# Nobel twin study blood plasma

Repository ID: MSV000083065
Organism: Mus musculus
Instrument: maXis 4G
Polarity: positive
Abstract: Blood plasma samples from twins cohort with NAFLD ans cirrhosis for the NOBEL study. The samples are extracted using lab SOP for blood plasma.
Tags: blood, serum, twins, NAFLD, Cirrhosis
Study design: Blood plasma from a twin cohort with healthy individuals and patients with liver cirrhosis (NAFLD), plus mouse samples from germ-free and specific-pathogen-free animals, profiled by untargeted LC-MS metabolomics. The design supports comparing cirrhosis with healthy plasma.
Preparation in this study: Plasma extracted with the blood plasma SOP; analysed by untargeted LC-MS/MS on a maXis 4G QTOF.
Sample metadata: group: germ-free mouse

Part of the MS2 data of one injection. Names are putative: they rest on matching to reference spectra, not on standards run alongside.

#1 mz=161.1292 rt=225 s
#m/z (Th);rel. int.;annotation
77.0066;2;
77.0725;1;
83.0509;2;
84.0814;35;C5H10N+ (C2H7NO2 lost)
98.0974;3;C6H12N+ (CH5NO2 lost)
100.1093;2;
111.0450;2;
115.0747;2;
115.1216;2;
116.1097;2;
130.0872;45;C6H12NO2+ (CH5N lost)
143.0762;1;
144.1048;2;
161.1292;100;precursor
Result: [M+H]+, C7H16N2O2, CNCCCCC(N)C(=O)O, N-Methyllysine [level 2]

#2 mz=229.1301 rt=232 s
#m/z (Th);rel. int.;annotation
86.0719;2;C3H8N3+
114.0671;22;C4H8N3O+
115.0670;3;
116.0705;10;C5H10NO2+
117.0731;2;
163.9462;3;
166.0989;12;C8H12N3O+ (CH5NO2 lost)
173.1277;1;
181.9523;2;
184.1066;2;
210.1211;2;
211.1213;3;
212.1029;4;
229.1294;100;precursor
Result: Ion C9H17N4O3+, likely [M+H]+ of C9H16N4O3; structure open. Likely class: Carboxylic acids and derivatives. (p = 0.91).
Possible structures for C9H16N4O3 [M+H]+ (probability): CC1NC(=NCCCC(N)C(=O)O)N=C1O, p=34% | not listed, p=66%

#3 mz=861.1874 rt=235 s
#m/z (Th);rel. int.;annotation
199.0744;3;
255.0657;100;C15H11O4+
256.0698;20;
431.0980;38;C21H19O10+
432.1006;8;
433.1065;2;
Result: Ion formula C42H37O20+; adduct and structure open. (p = 0.97).
Possible structures for C21H18O10 [2M+H]+ (probability): O=C(O)C1OC(Oc2cc(O)c3c(=O)cc(-c4ccccc4)oc3c2)C(O)C(O)C1O, p=13% | daidzein-7-o-glucuronide, O=C(O)C1OC(Oc2ccc3c(=O)c(-c4ccc(O)cc4)coc3c2)C(O)C(O)C1O, p=11% | Daidzein 4'-O-glucuronide, O=C(O)C1OC(Oc2ccc(-c3coc4cc(O)ccc4c3=O)cc2)C(O)C(O)C1O, p=4% | not listed, p=72%

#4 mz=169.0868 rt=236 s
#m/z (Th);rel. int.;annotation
79.0552;11;C6H7+ (C3H6O3 lost)
81.0348;13;C5H5O+ (C4H8O2 lost)
81.0697;3;
91.0525;4;
95.0502;12;C6H7O+ (C3H6O2 lost)
109.0668;19;
137.0605;100;C8H9O2+ (CH4O lost)
138.0660;4;
151.1125;2;
169.0883;8;precursor
Result: Ion formula C9H13O3+; adduct and structure open. (p = 0.99)

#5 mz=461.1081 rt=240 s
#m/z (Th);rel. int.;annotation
89.0611;15;C4H9O2+
133.0867;16;C6H13O3+
177.1133;12;
221.1415;3;
225.0550;2;
229.0842;2;
242.0589;3;
270.0532;8;
285.0763;100;C16H13O5+
286.0805;18;
459.2817;14;
461.1049;6;precursor
Result: Ion C22H21O11+, likely [M+H]+ of C22H20O11; structure open. (p = 0.93)

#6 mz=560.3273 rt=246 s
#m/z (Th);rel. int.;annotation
87.0450;10;C4H7O2+
89.0607;28;C4H9O2+
99.0443;12;C5H7O2+
111.0452;9;C6H7O2+
133.0875;17;C6H13O3+
155.0689;6;
177.1129;10;C8H17O4+
199.0948;5;
261.1324;6;
499.2710;5;
543.3020;100;C24H47O13+ (NH3 lost)
544.3011;21;C23H46NO13+ (CH4 lost)
545.3031;6;
560.3271;49;precursor
Result: Ion formula C24H50NO13+; adduct and structure open. (p = 0.99)

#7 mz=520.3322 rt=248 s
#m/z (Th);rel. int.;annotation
89.0602;25;C4H9O2+
133.0869;42;C6H13O3+
146.0606;6;
177.1126;16;C8H17O4+
188.0709;24;C11H10NO2+
205.0978;19;
218.0480;5;
221.1397;8;C10H21O5+
316.1219;20;
317.1248;6;
459.2797;5;
503.3064;100;C22H47O12+ (NH3 lost)
504.3088;20;
520.3329;67;precursor
Result: Ion formula C22H50NO12+; adduct and structure open. (p = 1.00)

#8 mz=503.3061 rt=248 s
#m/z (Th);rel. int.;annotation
87.0453;10;C4H7O2+
89.0604;89;C4H9O2+
133.0867;100;C6H13O3+
134.0899;7;
175.0966;10;C8H15O4+
177.1125;58;C8H17O4+
188.0708;31;
205.0965;26;
221.1399;16;C10H21O5+
265.1649;8;C12H25O6+
283.1801;7;
309.1869;7;
327.2032;7;C14H31O8+
503.3059;77;precursor
Result: [M+H]+ of C22H46O12. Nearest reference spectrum undecaethylene glycol, OCCOCCOCCOCCOCCOCCOCCOCCOCCOCCOCCO; the fit is partial, so an isomer is as likely. May be an in-source fragment of 7.

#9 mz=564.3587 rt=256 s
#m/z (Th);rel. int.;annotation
87.0447;4;C4H7O2+
89.0608;75;C4H9O2+
133.0870;44;C6H13O3+
175.0977;5;C8H15O4+
177.1133;31;C8H17O4+
265.1642;6;
309.1930;7;C14H29O7+
353.2222;7;
503.2975;3;
547.2599;4;
547.3323;90;C24H51O13+ (NH3 lost)
548.3351;35;
549.3346;7;
564.3564;100;precursor
Result: Level 3: C24H50O13 | [M+NH4]+ | dodecaethylene glycol or isomer | OCCOCCOCCOCCOCCOCCOCCOCCOCCOCCOCCOCCO

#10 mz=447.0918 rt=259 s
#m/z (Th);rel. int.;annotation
215.0708;2;
243.0647;2;
271.0605;100;C15H11O5+
272.0645;16;
273.0681;3;
447.0917;12;precursor
Result: Ion C21H19O11+, likely [M+H]+ of C21H18O11; structure open. (p = 0.99).
Possible structures for C21H18O11 [M+H]+ (probability): O=C(O)C1OC(Oc2cc(O)c3c(=O)c(-c4ccc(O)cc4)coc3c2)C(O)C(O)C1O, p=16% | not listed, p=84%

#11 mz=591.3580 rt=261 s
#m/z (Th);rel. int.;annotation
87.0442;10;C4H7O2+
89.0605;96;C4H9O2+
131.0702;6;C6H11O3+
133.0872;100;C6H13O3+
134.0892;9;
175.0983;5;C8H15O4+
177.1130;60;C8H17O4+
221.1385;17;C10H21O5+
255.0656;13;
265.1679;9;
309.1916;6;
353.2168;5;
547.3338;8;
591.3561;68;precursor
Result: C26H54O14, [M+H]+: HO-PEG13-OH or an isomer (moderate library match). OCCOCCOCCOCCOCCOCCOCCOCCOCCOCCOCCOCCOCCO

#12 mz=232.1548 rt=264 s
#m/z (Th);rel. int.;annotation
85.0293;45;C4H5O2+
86.0336;2;
144.1025;2;C7H14NO2+ (C4H8O2 lost)
173.0818;15;C8H13O4+ (C3H9N lost)
174.0840;1;
232.1551;100;precursor
Result: Lipid CAR 4:0 (C11H21NO4, [M+H]+), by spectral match.

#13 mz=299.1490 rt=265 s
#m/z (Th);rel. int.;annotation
83.0499;13;C5H7O+
85.0298;16;C4H5O2+
87.0457;7;
99.0445;4;
103.0411;5;
107.0869;28;C8H11+
108.0910;3;
111.0450;21;C6H7O2+
119.0865;7;C9H11+
129.0551;44;C6H9O3+
135.0815;100;C9H11O+
136.0847;13;
147.0657;25;C6H11O4+
165.0765;28;C6H13O5+
Result: Ion C15H23O6+, likely [M+H]+ of C15H22O6; structure open. (p = 0.97).
Possible structures for C15H22O6 [M+H]+ (probability): Cc1ccc(C2OCC(O)C(C(O)C(O)CO)O2)cc1C, p=17% | Cc1ccc(C2OC(CO)C(O)C(C(O)CO)O2)cc1C, p=8% | Cc1ccc(C2OCC(O)C(C(O)C(O)CO)O2)c(C)c1, p=6% | not listed, p=69%

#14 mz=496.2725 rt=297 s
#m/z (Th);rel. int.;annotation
126.0225;100;C2H8NO3S+
159.1173;18;C12H15+
175.1130;12;C12H15O+
208.0657;13;C7H14NO4S+
335.2369;28;C24H31O+
337.2527;10;C24H33O+
353.2483;20;C24H33O2+
460.2525;30;C26H38NO4S+ (2 H2O lost)
462.2675;19;
478.2638;57;C26H40NO5S+ (H2O lost)
479.2672;19;
480.2781;52;
481.2781;10;
496.2732;73;precursor
Result: Ion C26H42NO6S+, likely [M+H]+ of C26H41NO6S; structure open. Likely class: Steroids and steroid derivatives. (p = 0.91).
Possible structures for C26H41NO6S [M+H]+ (probability): CC(CCC(=O)NCCS(=O)(=O)O)C1CCC2C3CCC4CC(=O)CCC4(C)C3=CC(O)C12C (in silico), p=10% | CC(CCC(=O)NCCS(=O)(=O)O)C1CCC2C3C(=O)C=C4CC(O)CCC4(C)C3CCC12C (in silico), p=4% | CC(CCC(=O)NCCS(=O)(=O)O)C1CCC2C3=C(C(=O)CC21C)C1(C)CCC(O)CC1CC3 (in silico), p=4% | not listed, p=82%

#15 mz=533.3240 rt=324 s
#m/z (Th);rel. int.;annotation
126.0218;19;
337.2533;45;
338.2566;9;
462.2684;100;C26H40NO4S+ (H9NO3 lost)
463.2737;25;
480.2786;38;C26H42NO5S+ (2 H2O + NH3 lost)
481.2404;18;
481.2864;13;C26H43NO5S+•
481.7446;11;
498.2881;34;
500.2153;31;
501.2103;12;
516.2942;27;
518.2277;13;
Result: Level 3: C26H45NO7S | [M+NH4]+ | Taurocholic acid or isomer | CC(CCC(=O)NCCS(=O)(=O)O)C1CCC2C3C(O)CC4CC(O)CCC4(C)C3CC(O)C12C

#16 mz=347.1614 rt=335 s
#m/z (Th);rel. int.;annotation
170.0940;12;
197.0726;12;C12H9N2O+
213.1033;11;C13H13N2O+
226.0761;36;
227.0803;12;
227.1186;10;C14H15N2O+
229.0975;20;C13H13N2O2+
240.0846;15;
241.0961;55;C11H15NO5+•
255.1121;15;C12H17NO5+•
283.1081;100;C16H15N2O3+ (C2H8O2 lost)
284.1095;13;
315.1356;90;C17H19N2O4+ (CH4O lost)
316.1327;14;
Result: Ion C18H23N2O5+, likely [M+H]+ of C18H22N2O5; structure open. (p = 0.92)

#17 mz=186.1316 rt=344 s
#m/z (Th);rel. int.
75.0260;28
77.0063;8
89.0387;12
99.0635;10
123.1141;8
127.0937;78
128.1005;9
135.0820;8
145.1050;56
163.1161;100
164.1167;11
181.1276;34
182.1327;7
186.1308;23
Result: No annotation.

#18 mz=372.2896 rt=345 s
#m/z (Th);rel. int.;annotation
119.0862;9;C9H11+
147.1174;15;C11H15+
157.1008;10;
159.1173;20;C12H15+
161.1331;17;C12H17+
173.1329;14;C13H17+
177.1275;10;C12H17O+
199.1490;14;C15H19+
319.2404;15;
337.2522;53;
338.2563;13;
354.2800;68;C24H36NO+ (H2O lost)
355.2657;23;C24H35O2+ (NH3 lost)
372.2899;100;precursor
Result: Ion formula C24H38NO2+; adduct and structure open. (p = 0.99)

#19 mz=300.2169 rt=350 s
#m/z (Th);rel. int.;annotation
85.0289;11;C4H5O2+
128.0716;85;C6H10NO2+
129.0656;11;
140.0621;8;
142.0853;14;
156.0961;7;
188.0902;38;
196.1338;9;C11H18NO2+
210.0435;8;
228.1375;8;
259.1293;7;
264.1964;8;C16H26NO2+ (2 H2O lost)
280.1474;8;
300.2195;100;precursor
Result: Ion formula C16H30NO4+; adduct and structure open. (p = 0.91)

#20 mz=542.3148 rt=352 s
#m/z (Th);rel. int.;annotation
126.0238;24;
147.1162;24;
148.0039;18;
159.1176;18;C12H15+
161.1336;21;C12H17+
183.1136;23;
185.1314;22;
208.0642;18;C7H14NO4S+
236.0977;21;
365.2809;21;
488.2779;33;
506.2945;100;C28H44NO5S+ (2 H2O lost)
507.2962;36;
508.3047;42;
Result: Ion formula C28H48NO7S+; adduct and structure open. (p = 0.90).
Possible structures for C28H47NO7S [M+H]+ (probability): CC(=O)OC1CCC2(C)C(C1)CC(O)C1C2CCC2(C)C(C(C)CCC(=O)NCCS(=O)(=O)O)CCC12, p=15% | CC1(CCC(=O)NCCS(=O)(=O)O)CCCC23C(O)CC4C(C(O)CC5CC(O)CCC54C)C2CCC13, p=10% | CC(CCC(=O)N1CCC(S(=O)(=O)O)C1)C1CCC2C3C(O)CC4CC(O)CCC4(C)C3CC(O)C12C, p=6% | CC(CCC(=O)NCCS(=O)(=O)O)C1CCC23C(C)OC4CC5CC(O)CCC5(C)C(CC(O)C12C)C43, p=4% | CC(CCC(=O)NC1(CS(=O)(=O)O)CC1)C1CCC2C3C(O)CC4CC(O)CCC4(C)C3CC(O)C12C, p=4% | not listed, p=61%
